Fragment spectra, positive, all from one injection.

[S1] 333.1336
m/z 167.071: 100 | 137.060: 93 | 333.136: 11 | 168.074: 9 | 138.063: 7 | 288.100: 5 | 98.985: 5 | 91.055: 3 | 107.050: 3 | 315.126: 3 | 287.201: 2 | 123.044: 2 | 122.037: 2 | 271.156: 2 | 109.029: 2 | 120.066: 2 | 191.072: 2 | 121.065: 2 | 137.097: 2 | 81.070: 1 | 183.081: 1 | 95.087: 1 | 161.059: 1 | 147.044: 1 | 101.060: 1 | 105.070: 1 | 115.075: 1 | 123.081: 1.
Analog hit: Epiafzelechin Trimethyl Ether | COc1ccc(C2Oc3cc(OC)cc(OC)c3CC2O)cc1 | [M+H]+ | delta +15.9949 | +O. (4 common, 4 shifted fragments) That gives C18H20O6 ([M+H]+). The formula is firmer than the structure. Observed at 593 s.
Peaks:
m/z 333.136 C18H21O6+ (precursor)
m/z 167.071 C9H11O3+ (loss of C9H10O3)
m/z 137.060 C8H9O2+ (loss of C10H12O4)
m/z 123.044 C7H7O2+
m/z 121.065 C8H9O+
m/z 107.050 C7H7O+
m/z 105.070 C8H9+
m/z 91.055 C7H7+

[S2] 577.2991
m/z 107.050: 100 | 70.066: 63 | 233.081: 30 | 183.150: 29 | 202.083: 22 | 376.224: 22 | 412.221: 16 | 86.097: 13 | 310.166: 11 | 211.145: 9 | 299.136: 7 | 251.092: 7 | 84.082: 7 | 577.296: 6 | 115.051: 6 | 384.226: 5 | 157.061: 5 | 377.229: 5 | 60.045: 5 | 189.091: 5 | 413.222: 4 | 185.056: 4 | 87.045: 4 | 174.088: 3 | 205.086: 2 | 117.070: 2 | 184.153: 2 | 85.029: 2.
Likely formula C27H40N6O8 ([M+H]+, ion C27H41N6O8+). Likely class: Polypeptides. Confidence 0.94. Observed at 594 s.
Peaks:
m/z 577.296 C27H41N6O8+ (precursor)
m/z 412.221 C18H30N5O6+ (loss of C9H11NO2)
m/z 384.226 C17H30N5O5+ (loss of C10H11NO3)
m/z 310.166 C16H24NO5+
m/z 299.136 C12H19N4O5+
m/z 251.092 C13H15O5+
m/z 233.081 C13H13O4+
m/z 211.145 C11H19N2O2+
m/z 202.083 C7H12N3O4+
m/z 189.091 C12H13O2+
m/z 183.150 C10H19N2O+
m/z 157.061 C6H9N2O3+
m/z 115.051 C4H7N2O2+
m/z 107.050 C7H7O+
m/z 86.097 C5H12N+
m/z 84.082 C5H10N+
m/z 70.066 C4H8N+
m/z 60.045 C2H6NO+
Possible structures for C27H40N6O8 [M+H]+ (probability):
10% CCC(C)C(NC(=O)C1CCCN1C(=O)C(CC(N)=O)NC(=O)C(N)CO)C(=O)NC(Cc1ccccc1)C(=O)O (in silico)
90% not listed

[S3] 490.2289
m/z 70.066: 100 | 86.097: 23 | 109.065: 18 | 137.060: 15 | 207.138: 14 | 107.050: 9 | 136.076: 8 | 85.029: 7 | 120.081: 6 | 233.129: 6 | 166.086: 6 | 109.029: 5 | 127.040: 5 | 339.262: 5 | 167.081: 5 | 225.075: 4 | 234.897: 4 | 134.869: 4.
Composition C22H36NO11+; not identified further. Confidence 0.98. Observed at 594 s.
Peaks:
m/z 137.060 C8H9O2+
m/z 127.040 C6H7O3+
m/z 109.065 C7H9O+
m/z 109.029 C6H5O2+
m/z 107.050 C7H7O+
m/z 85.029 C4H5O2+

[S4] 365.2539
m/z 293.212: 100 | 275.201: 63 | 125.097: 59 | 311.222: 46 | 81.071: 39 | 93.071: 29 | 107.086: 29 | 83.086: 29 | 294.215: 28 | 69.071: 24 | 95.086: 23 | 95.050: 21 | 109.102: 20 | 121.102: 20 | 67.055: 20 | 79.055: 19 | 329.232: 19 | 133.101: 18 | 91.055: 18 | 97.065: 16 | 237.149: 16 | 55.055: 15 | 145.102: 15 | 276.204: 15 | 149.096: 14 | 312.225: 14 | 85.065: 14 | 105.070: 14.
Likely formula C18H36O7 ([M+H]+, ion C18H37O7+). Likely class: Fatty Acyls. Confidence 0.99. Observed at 595 s.
Peaks:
m/z 293.212 C18H29O3+ (loss of H8O4)
m/z 275.201 C18H27O2+ (loss of H10O5)
m/z 149.096 C10H13O+
m/z 145.102 C11H13+
m/z 133.101 C10H13+
m/z 125.097 C8H13O+
m/z 121.102 C9H13+
m/z 109.102 C8H13+
m/z 107.086 C8H11+
m/z 105.070 C8H9+
m/z 97.065 C6H9O+
m/z 95.086 C7H11+
m/z 95.050 C6H7O+
m/z 93.071 C7H9+
m/z 91.055 C7H7+
m/z 85.065 C5H9O+
m/z 83.086 C6H11+
m/z 81.071 C6H9+
m/z 79.055 C6H7+
m/z 69.071 C5H9+
m/z 67.055 C5H7+
m/z 55.055 C4H7+
Possible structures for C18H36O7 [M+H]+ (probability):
10% 9,10,12,13,18-pentahydroxyoctadecanoic acid, O=C(O)CCCCCCCC(O)C(O)CC(O)C(O)CCCCCO
90% not listed

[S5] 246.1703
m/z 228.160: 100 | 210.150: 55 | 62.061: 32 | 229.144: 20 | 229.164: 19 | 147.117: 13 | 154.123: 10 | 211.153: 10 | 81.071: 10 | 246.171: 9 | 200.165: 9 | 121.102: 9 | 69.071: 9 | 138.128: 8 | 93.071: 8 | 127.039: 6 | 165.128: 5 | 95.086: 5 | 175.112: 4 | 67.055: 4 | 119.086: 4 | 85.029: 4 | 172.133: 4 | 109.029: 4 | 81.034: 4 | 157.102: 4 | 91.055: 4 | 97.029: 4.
Composition C12H24NO4+; not identified further. Confidence 1.00. Observed at 595 s.
Peaks:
m/z 246.171 C12H24NO4+ (precursor)
m/z 229.144 C12H21O4+ (loss of NH3)
m/z 228.160 C12H22NO3+ (loss of H2O)
m/z 210.150 C12H20NO2+ (loss of 2 H2O)
m/z 200.165 C11H22NO2+ (loss of CH2O2)
m/z 175.112 C12H15O+ (loss of H9NO3)
m/z 165.128 C11H17O+ (loss of CH7NO3)
m/z 154.123 C9H16NO+ (loss of C3H8O3)
m/z 147.117 C11H15+ (loss of CH9NO4)
m/z 138.128 C9H16N+ (loss of C3H8O4)
m/z 127.039 C6H7O3+ (loss of C6H17NO)
m/z 121.102 C9H13+ (loss of C3H11NO4)
m/z 119.086 C9H11+ (loss of C3H13NO4)
m/z 95.086 C7H11+ (loss of C5H13NO4)
m/z 93.071 C7H9+ (loss of C5H15NO4)
m/z 81.071 C6H9+ (loss of C6H15NO4)
m/z 69.071 C5H9+ (loss of C7H15NO4)
m/z 67.055 C5H7+ (loss of C7H17NO4)
m/z 62.061 C2H8NO+ (loss of C10H16O3)

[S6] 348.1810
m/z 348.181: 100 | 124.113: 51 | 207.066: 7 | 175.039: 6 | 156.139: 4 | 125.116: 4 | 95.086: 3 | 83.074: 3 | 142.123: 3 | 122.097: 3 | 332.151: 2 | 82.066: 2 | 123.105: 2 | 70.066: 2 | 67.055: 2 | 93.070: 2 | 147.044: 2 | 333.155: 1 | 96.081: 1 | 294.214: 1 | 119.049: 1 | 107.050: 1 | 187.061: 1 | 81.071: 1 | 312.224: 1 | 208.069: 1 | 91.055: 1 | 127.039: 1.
Likely formula C19H25NO5 ([M+H]+, ion C19H26NO5+). Likely class: Cinnamic acids and derivatives. Confidence 0.99. Observed at 596 s.
Peaks:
m/z 348.181 C19H26NO5+ (precursor)
m/z 332.151 C18H22NO5+ (loss of CH4)
m/z 207.066 C11H11O4+ (loss of C8H15NO)
m/z 175.039 C10H7O3+ (loss of C9H19NO2)
m/z 156.139 C9H18NO+ (loss of C10H8O4)
m/z 142.123 C8H16NO+
m/z 124.113 C8H14N+
m/z 122.097 C8H12N+
m/z 95.086 C7H11+
m/z 82.066 C5H8N+
Possible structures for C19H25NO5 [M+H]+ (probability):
16% COc1cc(C=CC(=O)OCC2CCN3CCCC23)cc(OC)c1O (in silico)
84% not listed

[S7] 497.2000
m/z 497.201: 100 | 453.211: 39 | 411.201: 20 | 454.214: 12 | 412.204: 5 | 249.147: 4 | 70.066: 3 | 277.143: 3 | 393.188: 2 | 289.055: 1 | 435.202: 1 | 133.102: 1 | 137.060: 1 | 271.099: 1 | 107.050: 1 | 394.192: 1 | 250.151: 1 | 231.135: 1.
Likely formula C22H34O11 ([M+Na]+, ion C22H34NaO11+). Confidence 0.97. Observed at 598 s.
Peaks:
m/z 497.201 C22H34NaO11+ (precursor)
m/z 453.211 C21H34NaO9+ (loss of CO2)
m/z 411.201 C19H32NaO8+ (loss of C3H2O3)
m/z 249.147 C13H22NaO3+

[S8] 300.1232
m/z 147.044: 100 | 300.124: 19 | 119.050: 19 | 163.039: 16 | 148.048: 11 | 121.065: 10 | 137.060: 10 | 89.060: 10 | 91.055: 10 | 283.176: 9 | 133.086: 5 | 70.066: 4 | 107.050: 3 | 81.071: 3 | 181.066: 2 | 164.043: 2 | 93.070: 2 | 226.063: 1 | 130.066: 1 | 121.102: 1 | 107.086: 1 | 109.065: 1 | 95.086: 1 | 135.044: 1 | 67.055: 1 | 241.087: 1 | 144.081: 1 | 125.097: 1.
Composition C17H18NO4+; not identified further. Confidence 1.00. Observed at 600 s.
Peaks:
m/z 300.124 C17H18NO4+ (precursor)
m/z 163.039 C9H7O3+ (loss of C8H11NO)
m/z 147.044 C9H7O2+ (loss of C8H11NO2)
m/z 137.060 C8H9O2+ (loss of C9H9NO2)
m/z 121.065 C8H9O+ (loss of C9H9NO3)
m/z 119.050 C8H7O+ (loss of C9H11NO3)
m/z 91.055 C7H7+

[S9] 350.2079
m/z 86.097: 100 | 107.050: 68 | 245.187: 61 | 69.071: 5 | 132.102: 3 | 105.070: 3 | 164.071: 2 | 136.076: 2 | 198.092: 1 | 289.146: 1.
Tentative composition C18H28N3O4+. Confidence 0.66. Observed at 600 s.
Peaks:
m/z 245.187 C12H25N2O3+ (loss of C6H3NO)
m/z 107.050 C7H7O+
m/z 86.097 C5H12N+
m/z 69.071 C5H9+

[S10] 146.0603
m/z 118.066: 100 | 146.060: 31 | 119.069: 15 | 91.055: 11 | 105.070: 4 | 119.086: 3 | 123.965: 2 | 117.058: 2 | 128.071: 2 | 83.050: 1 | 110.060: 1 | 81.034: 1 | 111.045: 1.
Composition C9H8NO+; not identified further. Confidence 1.00. Observed at 601 s.
Peaks:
m/z 146.060 C9H8NO+ (precursor)
m/z 118.066 C8H8N+ (loss of CO)
m/z 91.055 C7H7+ (loss of C2HNO)

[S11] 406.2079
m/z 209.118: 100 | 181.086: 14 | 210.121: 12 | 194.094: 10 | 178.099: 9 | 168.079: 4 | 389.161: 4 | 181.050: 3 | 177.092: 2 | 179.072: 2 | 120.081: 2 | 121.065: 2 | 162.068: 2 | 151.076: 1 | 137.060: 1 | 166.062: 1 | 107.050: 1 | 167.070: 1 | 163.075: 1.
Likely formula C18H28O9 ([M+NH4]+, ion C18H32NO9+). Confidence 0.98. Observed at 602 s.
Peaks:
m/z 209.118 C12H17O3+ (loss of C6H15NO6)
m/z 194.094 C11H14O3+•
m/z 181.086 C10H13O3+

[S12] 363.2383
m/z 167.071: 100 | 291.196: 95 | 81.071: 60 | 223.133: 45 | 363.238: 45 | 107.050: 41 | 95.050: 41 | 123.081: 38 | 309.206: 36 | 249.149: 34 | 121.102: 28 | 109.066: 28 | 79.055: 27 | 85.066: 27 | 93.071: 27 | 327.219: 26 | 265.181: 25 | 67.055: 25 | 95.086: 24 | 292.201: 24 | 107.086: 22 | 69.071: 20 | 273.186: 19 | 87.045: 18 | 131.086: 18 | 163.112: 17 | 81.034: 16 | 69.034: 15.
Likely formula C18H34O7 ([M+H]+, ion C18H35O7+). Confidence 0.92. Observed at 603 s.
Peaks:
m/z 363.238 C18H35O7+ (precursor)
m/z 327.219 C18H31O5+ (loss of 2 H2O)
m/z 291.196 C18H27O3+ (loss of H8O4)
m/z 273.186 C18H25O2+ (loss of H10O5)
m/z 265.181 C16H25O3+ (loss of C2H10O4)
m/z 167.071 C9H11O3+ (loss of C9H24O4)
m/z 163.112 C11H15O+
m/z 131.086 C10H11+
m/z 123.081 C8H11O+
m/z 121.102 C9H13+
m/z 109.066 C7H9O+
m/z 107.086 C8H11+
m/z 107.050 C7H7O+
m/z 95.086 C7H11+
m/z 95.050 C6H7O+
m/z 93.071 C7H9+
m/z 87.045 C4H7O2+
m/z 85.066 C5H9O+
m/z 81.071 C6H9+
m/z 81.034 C5H5O+
m/z 79.055 C6H7+
m/z 69.071 C5H9+
m/z 69.034 C4H5O+
m/z 67.055 C5H7+

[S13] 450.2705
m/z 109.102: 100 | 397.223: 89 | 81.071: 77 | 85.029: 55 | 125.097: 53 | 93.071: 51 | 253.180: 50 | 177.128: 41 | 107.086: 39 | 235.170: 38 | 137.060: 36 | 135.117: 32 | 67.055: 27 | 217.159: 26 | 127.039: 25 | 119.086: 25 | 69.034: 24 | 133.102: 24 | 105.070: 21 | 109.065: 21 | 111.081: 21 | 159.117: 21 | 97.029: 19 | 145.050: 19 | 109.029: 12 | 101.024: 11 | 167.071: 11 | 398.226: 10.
Likely formula C21H36O9 ([M+NH4]+, ion C21H40NO9+). Confidence 0.91. Observed at 603 s.
Peaks:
m/z 397.223 C21H33O7+ (loss of 2 H2O + NH3)
m/z 253.180 C15H25O3+ (loss of C6H15NO6)
m/z 235.170 C15H23O2+
m/z 217.159 C15H21O+
m/z 177.128 C12H17O+
m/z 167.071 C9H11O3+
m/z 159.117 C12H15+
m/z 145.050 C6H9O4+
m/z 137.060 C8H9O2+
m/z 135.117 C10H15+
m/z 133.102 C10H13+
m/z 127.039 C6H7O3+
m/z 125.097 C8H13O+
m/z 119.086 C9H11+
m/z 111.081 C7H11O+
m/z 109.102 C8H13+
m/z 109.065 C7H9O+
m/z 109.029 C6H5O2+
m/z 107.086 C8H11+
m/z 105.070 C8H9+
m/z 101.024 C4H5O3+
m/z 97.029 C5H5O2+
m/z 93.071 C7H9+
m/z 85.029 C4H5O2+
m/z 81.071 C6H9+
m/z 69.034 C4H5O+
m/z 67.055 C5H7+

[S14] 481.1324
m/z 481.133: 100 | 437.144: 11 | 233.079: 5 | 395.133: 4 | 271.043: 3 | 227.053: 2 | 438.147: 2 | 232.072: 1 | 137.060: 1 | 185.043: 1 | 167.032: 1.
Likely formula C20H26O12 ([M+Na]+, ion C20H26NaO12+). Confidence 0.98. Observed at 608 s.
Peaks:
m/z 481.133 C20H26NaO12+ (precursor)
m/z 437.144 C19H26NaO10+ (loss of CO2)
m/z 395.133 C17H24NaO9+ (loss of C3H2O3)
m/z 233.079 C11H14NaO4+
m/z 232.072 C11H13NaO4+•
m/z 227.053 C8H12NaO6+
m/z 185.043 C6H10NaO5+
m/z 167.032 C6H8NaO4+
m/z 137.060 C8H9O2+

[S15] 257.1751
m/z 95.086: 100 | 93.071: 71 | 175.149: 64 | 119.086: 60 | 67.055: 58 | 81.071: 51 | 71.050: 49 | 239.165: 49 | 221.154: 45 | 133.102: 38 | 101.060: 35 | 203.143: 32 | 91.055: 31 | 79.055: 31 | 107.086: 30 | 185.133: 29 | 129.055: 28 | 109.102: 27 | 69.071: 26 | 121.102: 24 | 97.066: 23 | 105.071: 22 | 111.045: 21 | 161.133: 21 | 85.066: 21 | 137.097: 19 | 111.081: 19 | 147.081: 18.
Level 3: related to the [M+H]+ ion of Brassylic acid, O=C(O)CCCCCCCCCCCC(=O)O, with +C (+12.0000 Da). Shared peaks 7, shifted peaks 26. That gives C14H24O4 ([M+H]+). The scaffold is a hypothesis. Observed at 608 s.
Peaks:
m/z 239.165 C14H23O3+ (loss of H2O)
m/z 221.154 C14H21O2+ (loss of 2 H2O)
m/z 203.143 C14H19O+ (loss of 3 H2O)
m/z 185.133 C14H17+ (loss of H8O4)
m/z 175.149 C13H19+ (loss of CH6O4)
m/z 161.133 C12H17+ (loss of C2H8O4)
m/z 137.097 C9H13O+ (loss of C5H12O3)
m/z 133.102 C10H13+ (loss of C4H12O4)
m/z 121.102 C9H13+ (loss of C5H12O4)
m/z 119.086 C9H11+ (loss of C5H14O4)
m/z 111.081 C7H11O+ (loss of C7H14O3)
m/z 109.102 C8H13+ (loss of C6H12O4)
m/z 107.086 C8H11+ (loss of C6H14O4)
m/z 105.071 C8H9+ (loss of C6H16O4)
m/z 101.060 C5H9O2+ (loss of C9H16O2)
m/z 97.066 C6H9O+ (loss of C8H16O3)
m/z 95.086 C7H11+ (loss of C7H14O4)
m/z 93.071 C7H9+ (loss of C7H16O4)
m/z 91.055 C7H7+ (loss of C7H18O4)
m/z 85.066 C5H9O+ (loss of C9H16O3)
m/z 81.071 C6H9+ (loss of C8H16O4)
m/z 79.055 C6H7+ (loss of C8H18O4)
m/z 71.050 C4H7O+ (loss of C10H18O3)
m/z 69.071 C5H9+ (loss of C9H16O4)
m/z 67.055 C5H7+ (loss of C9H18O4)

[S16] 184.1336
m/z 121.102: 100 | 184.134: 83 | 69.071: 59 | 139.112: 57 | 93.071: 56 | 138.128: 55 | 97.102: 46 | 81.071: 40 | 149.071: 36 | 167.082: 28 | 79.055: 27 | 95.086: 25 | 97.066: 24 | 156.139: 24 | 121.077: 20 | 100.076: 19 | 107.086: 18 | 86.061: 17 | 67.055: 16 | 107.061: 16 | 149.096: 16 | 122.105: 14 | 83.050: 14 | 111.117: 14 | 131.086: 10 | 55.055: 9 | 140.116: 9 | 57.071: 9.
Composition C10H18NO2+; not identified further. Confidence 1.00. Observed at 608 s.
Peaks:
m/z 184.134 C10H18NO2+ (precursor)
m/z 156.139 C9H18NO+ (loss of CO)
m/z 149.096 C10H13O+ (loss of H2O + NH3)
m/z 139.112 C9H15O+ (loss of CH3NO)
m/z 138.128 C9H16N+ (loss of CH2O2)
m/z 131.086 C10H11+ (loss of 2 H2O + NH3)
m/z 121.102 C9H13+ (loss of CH5NO2)
m/z 111.117 C8H15+ (loss of C2H3NO2)
m/z 107.086 C8H11+ (loss of C2H7NO2)
m/z 100.076 C5H10NO+ (loss of C5H8O)
m/z 97.102 C7H13+ (loss of C3H5NO2)
m/z 97.066 C6H9O+ (loss of C4H9NO)
m/z 95.086 C7H11+ (loss of C3H7NO2)
m/z 93.071 C7H9+ (loss of C3H9NO2)
m/z 86.061 C4H8NO+ (loss of C6H10O)
m/z 83.050 C5H7O+ (loss of C5H11NO)
m/z 81.071 C6H9+ (loss of C4H9NO2)
m/z 79.055 C6H7+ (loss of C4H11NO2)
m/z 69.071 C5H9+ (loss of C5H9NO2)
m/z 67.055 C5H7+ (loss of C5H11NO2)
m/z 57.071 C4H9+ (loss of C6H9NO2)
m/z 55.055 C4H7+ (loss of C6H11NO2)

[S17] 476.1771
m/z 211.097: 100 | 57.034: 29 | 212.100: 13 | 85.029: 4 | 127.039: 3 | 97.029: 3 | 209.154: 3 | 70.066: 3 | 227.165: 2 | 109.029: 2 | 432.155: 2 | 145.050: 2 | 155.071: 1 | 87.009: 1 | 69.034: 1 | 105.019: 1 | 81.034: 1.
Likely formula C20H26O12 ([M+NH4]+, ion C20H30NO12+). Likely class: Organooxygen compounds. Confidence 1.00. Observed at 608 s.
Peaks:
m/z 211.097 C11H15O4+
m/z 85.029 C4H5O2+
m/z 57.034 C3H5O+
Possible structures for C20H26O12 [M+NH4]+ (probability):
16% CCC(=O)c1cc(OC)c(OC2OC(COC(=O)CC(=O)O)C(O)C(O)C2O)c(OC)c1 (in silico)
84% not listed

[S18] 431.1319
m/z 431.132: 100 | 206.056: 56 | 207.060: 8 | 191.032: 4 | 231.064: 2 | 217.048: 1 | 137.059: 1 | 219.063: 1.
Likely formula C20H24O9 ([M+Na]+, ion C20H24NaO9+). Confidence 0.99. Observed at 611 s.
Peaks:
m/z 431.132 C20H24NaO9+ (precursor)
m/z 231.064 C11H12NaO4+
m/z 206.056 C9H11NaO4+•
m/z 191.032 C8H8NaO4+
Possible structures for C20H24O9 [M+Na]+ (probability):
14% COc1cc(C(=O)C(CO)Oc2c(OC)cc(CO)cc2OC)cc(OC)c1O (in silico)
86% not listed

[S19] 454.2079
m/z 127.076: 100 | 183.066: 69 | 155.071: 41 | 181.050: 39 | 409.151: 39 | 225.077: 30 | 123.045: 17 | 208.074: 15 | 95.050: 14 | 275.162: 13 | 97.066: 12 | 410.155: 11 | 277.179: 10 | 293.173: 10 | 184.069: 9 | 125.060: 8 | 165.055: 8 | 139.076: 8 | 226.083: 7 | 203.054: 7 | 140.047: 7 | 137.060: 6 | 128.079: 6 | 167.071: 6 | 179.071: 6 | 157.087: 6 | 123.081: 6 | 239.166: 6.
Likely formula C22H28O9 ([M+NH4]+, ion C22H32NO9+). Confidence 0.91. Observed at 611 s.
Peaks:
m/z 409.151 C20H25O9+ (loss of C2H7N)
m/z 239.166 C14H23O3+
m/z 225.077 C11H13O5+
m/z 208.074 C11H12O4+•
m/z 183.066 C9H11O4+
m/z 181.050 C9H9O4+
m/z 179.071 C10H11O3+
m/z 167.071 C9H11O3+
m/z 165.055 C9H9O3+
m/z 157.087 C8H13O3+
m/z 155.071 C8H11O3+
m/z 139.076 C8H11O2+
m/z 137.060 C8H9O2+
m/z 127.076 C7H11O2+
m/z 125.060 C7H9O2+
m/z 123.081 C8H11O+
m/z 123.045 C7H7O2+
m/z 97.066 C6H9O+
m/z 95.050 C6H7O+

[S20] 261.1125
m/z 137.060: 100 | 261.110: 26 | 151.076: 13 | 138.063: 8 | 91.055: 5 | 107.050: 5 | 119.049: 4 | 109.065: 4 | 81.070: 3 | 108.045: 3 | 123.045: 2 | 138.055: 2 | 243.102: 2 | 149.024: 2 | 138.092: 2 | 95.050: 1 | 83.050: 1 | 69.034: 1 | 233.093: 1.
Level 3: related to the [M+H]+ ion of Dihydroresveratrol, Oc1ccc(CCc2cc(O)cc(O)c2)cc1, with +CH2O (+30.0106 Da). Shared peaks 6, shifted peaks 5. Formula C15H16O4, [M+H]+. Treat the relationship as a lead only. Observed at 612 s.
Peaks:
m/z 151.076 C9H11O2+ (loss of C6H6O2)
m/z 137.060 C8H9O2+ (loss of C7H8O2)
m/z 123.045 C7H7O2+ (loss of C8H10O2)
m/z 119.049 C8H7O+ (loss of C7H10O3)
m/z 109.065 C7H9O+ (loss of C8H8O3)
m/z 107.050 C7H7O+ (loss of C8H10O3)
m/z 95.050 C6H7O+ (loss of C9H10O3)
m/z 91.055 C7H7+ (loss of C8H10O4)
m/z 81.070 C6H9+ (loss of C9H8O4)
m/z 69.034 C4H5O+ (loss of C11H12O3)

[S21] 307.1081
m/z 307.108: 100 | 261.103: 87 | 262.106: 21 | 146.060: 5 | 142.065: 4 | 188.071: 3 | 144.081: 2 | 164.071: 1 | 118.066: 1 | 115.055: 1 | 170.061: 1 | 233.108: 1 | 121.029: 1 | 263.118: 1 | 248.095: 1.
Likely formula C18H14N2O3 ([M+H]+, ion C18H15N2O3+). Confidence 0.93. Observed at 615 s.
Peaks:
m/z 307.108 C18H15N2O3+ (precursor)
m/z 261.103 C17H13N2O+ (loss of CH2O2)
m/z 146.060 C9H8NO+ (loss of C9H7NO2)
m/z 142.065 C10H8N+ (loss of C8H7NO3)

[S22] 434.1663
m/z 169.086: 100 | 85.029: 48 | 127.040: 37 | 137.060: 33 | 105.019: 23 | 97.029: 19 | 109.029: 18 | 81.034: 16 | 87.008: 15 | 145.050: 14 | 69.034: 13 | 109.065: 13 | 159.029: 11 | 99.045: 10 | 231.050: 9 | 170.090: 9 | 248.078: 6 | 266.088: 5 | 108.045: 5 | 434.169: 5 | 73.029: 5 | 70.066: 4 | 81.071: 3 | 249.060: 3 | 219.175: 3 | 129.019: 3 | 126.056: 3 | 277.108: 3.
Likely formula C18H24O11 ([M+NH4]+, ion C18H28NO11+). Confidence 1.00. Observed at 615 s.
Peaks:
m/z 434.169 C18H28NO11+ (precursor)
m/z 266.088 C9H16NO8+ (loss of C9H12O3)
m/z 248.078 C9H14NO7+ (loss of C9H14O4)
m/z 231.050 C9H11O7+
m/z 169.086 C9H13O3+
m/z 159.029 C6H7O5+
m/z 145.050 C6H9O4+
m/z 137.060 C8H9O2+
m/z 127.040 C6H7O3+
m/z 109.065 C7H9O+
m/z 109.029 C6H5O2+
m/z 105.019 C3H5O4+
m/z 99.045 C5H7O2+
m/z 97.029 C5H5O2+
m/z 87.008 C3H3O3+
m/z 85.029 C4H5O2+
m/z 81.034 C5H5O+
m/z 73.029 C3H5O2+
m/z 69.034 C4H5O+

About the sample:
Species: Cyrtopodium glutiniferum
MS platform: Q Exactive Plus
Study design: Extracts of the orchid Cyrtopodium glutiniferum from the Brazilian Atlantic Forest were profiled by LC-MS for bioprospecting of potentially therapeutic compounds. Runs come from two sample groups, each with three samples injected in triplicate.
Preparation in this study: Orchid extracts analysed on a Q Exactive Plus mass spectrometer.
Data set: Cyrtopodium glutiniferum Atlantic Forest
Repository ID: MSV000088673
